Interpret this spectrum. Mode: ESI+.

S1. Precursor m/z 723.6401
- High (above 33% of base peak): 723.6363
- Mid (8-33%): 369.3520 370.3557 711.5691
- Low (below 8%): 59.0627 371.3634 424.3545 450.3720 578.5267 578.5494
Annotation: Composition C47H83N2O3+; not identified further. Another ion of the same compound would help confirm this. Confidence 0.92. Elutes at 9.2 min.
Peaks: 369.3520: C27H45+; 371.3634: C22H47N2O2+; 450.3720: C31H48NO+; 578.5494: C37H72NO3+; 723.6363: precursor

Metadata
Organism: Rattus norvegicus
Sample: time: 52 weeks of diet; treatment: ad libitum feeding; method: reversed phase LC-QTOF; material: plasma; feeding state: Fast; genotype: high capacity runner
Study: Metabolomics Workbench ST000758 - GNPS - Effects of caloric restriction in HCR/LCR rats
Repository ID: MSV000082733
